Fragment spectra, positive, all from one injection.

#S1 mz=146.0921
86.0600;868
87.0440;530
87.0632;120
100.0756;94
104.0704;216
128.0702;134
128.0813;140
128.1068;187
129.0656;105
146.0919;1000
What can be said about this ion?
Formula C5H11N3O2, ion [M+H]+. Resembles 4-guanidinobutanoic acid (N=C(N)NCCCC(=O)O) but not peak for peak; possibly an isomer. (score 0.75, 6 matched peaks). Retention time: 23 s.
Fragment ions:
- m/z 146.0919 C5H12N3O2+ (precursor)
- m/z 129.0656 C5H9N2O2+ loss of NH3
- m/z 128.0813 C5H10N3O+ loss of H2O
- m/z 104.0704 C4H10NO2+ loss of CH2N2
- m/z 87.0440 C4H7O2+ loss of CH5N3
- m/z 86.0600 C4H8NO+ loss of CH4N2O

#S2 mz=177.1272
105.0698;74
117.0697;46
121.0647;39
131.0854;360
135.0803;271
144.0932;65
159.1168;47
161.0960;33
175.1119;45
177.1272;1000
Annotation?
Likely formula C12H16O ([M+H]+, ion C12H17O+). (p = 0.95). Retention time: 154 s.
Fragment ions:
- m/z 177.1272 C12H17O+ (precursor)
- m/z 161.0960 C11H13O+ loss of CH4
- m/z 159.1168 C12H15+ loss of H2O
- m/z 144.0932 C11H12+•
- m/z 135.0803 C9H11O+ loss of C3H6
- m/z 131.0854 C10H11+ loss of C2H6O
- m/z 121.0647 C8H9O+ loss of C4H8
- m/z 117.0697 C9H9+ loss of C3H8O
- m/z 105.0698 C8H9+ loss of C4H8O

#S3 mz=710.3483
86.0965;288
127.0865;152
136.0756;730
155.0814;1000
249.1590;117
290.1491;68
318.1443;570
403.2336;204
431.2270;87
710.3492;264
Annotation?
Likely formula C35H47N7O9 ([M+H]+, ion C35H48N7O9+). Likely class: Polypeptides. (p = 0.98). Retention time: 155 s.
Fragment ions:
- m/z 710.3492 C35H48N7O9+ (precursor)
- m/z 318.1443 C16H20N3O4+
- m/z 290.1491 C15H20N3O3+
- m/z 249.1590 C14H21N2O2+
- m/z 155.0814 C7H11N2O2+
- m/z 136.0756 C8H10NO+
- m/z 127.0865 C6H11N2O+
- m/z 86.0965 C5H12N+

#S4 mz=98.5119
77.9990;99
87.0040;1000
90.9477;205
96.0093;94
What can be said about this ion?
No annotation. Retention time: 173 s.

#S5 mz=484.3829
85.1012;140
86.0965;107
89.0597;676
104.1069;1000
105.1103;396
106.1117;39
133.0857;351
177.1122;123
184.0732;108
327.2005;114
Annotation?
The ion is C24H54NO8+. Likely class: Organooxygen compounds. (p = 0.96). Retention time: 307 s.
Fragment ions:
- m/z 327.2005 C14H31O8+ loss of C10H23N
- m/z 184.0732 C9H12O4+•
- m/z 177.1122 C8H17O4+
- m/z 133.0857 C6H13O3+
- m/z 89.0597 C4H9O2+
- m/z 85.1012 C6H13+

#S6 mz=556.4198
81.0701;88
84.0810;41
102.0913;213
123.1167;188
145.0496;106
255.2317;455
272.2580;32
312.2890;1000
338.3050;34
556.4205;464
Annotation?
Ion formula probably C31H58NO7+. (p = 0.81). Retention time: 320 s.
Fragment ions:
- m/z 556.4205 C31H58NO7+ (precursor)
- m/z 312.2890 C19H38NO2+
- m/z 255.2317 C16H31O2+
- m/z 145.0496 C6H9O4+
- m/z 123.1167 C9H15+
- m/z 102.0913 C5H12NO+
- m/z 84.0810 C5H10N+
- m/z 81.0701 C6H9+

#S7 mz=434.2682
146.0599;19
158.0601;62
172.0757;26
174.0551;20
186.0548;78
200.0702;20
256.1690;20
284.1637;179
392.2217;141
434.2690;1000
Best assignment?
Ion formula probably C28H36NO3+. (p = 0.74). Retention time: 326 s.
Fragment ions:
- m/z 434.2690 C28H36NO3+ (precursor)
- m/z 392.2217 C25H30NO3+ loss of C3H6
- m/z 284.1637 C18H22NO2+ loss of C10H14O
- m/z 256.1690 C17H22NO+ loss of C11H14O2
- m/z 200.0702 C12H10NO2+
- m/z 186.0548 C11H8NO2+
- m/z 174.0551 C10H8NO2+
- m/z 172.0757 C11H10NO+
- m/z 158.0601 C10H8NO+
- m/z 146.0599 C9H8NO+

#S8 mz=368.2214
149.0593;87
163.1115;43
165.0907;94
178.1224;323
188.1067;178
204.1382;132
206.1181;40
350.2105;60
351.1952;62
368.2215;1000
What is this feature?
The ion is C23H30NO3+. (p = 0.98). Retention time: 353 s.
Fragment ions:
- m/z 368.2215 C23H30NO3+ (precursor)
- m/z 351.1952 C23H27O3+ loss of NH3
- m/z 350.2105 C23H28NO2+ loss of H2O
- m/z 206.1181 C12H16NO2+ loss of C11H14O
- m/z 204.1382 C13H18NO+ loss of C10H12O2
- m/z 188.1067 C12H14NO+ loss of C11H16O2
- m/z 178.1224 C11H16NO+ loss of C12H14O2
- m/z 165.0907 C10H13O2+
- m/z 163.1115 C11H15O+
- m/z 149.0593 C9H9O2+

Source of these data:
Organism or sample type: Homo sapiens
MS platform: Q Exactive
Preparation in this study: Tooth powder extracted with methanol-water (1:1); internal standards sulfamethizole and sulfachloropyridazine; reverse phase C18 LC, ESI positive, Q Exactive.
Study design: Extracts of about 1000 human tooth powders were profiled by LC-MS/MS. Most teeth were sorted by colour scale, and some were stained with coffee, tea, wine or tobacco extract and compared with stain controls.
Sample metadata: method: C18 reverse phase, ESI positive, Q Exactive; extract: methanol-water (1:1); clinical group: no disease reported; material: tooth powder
Title: phase2 1000 teeth
Accession: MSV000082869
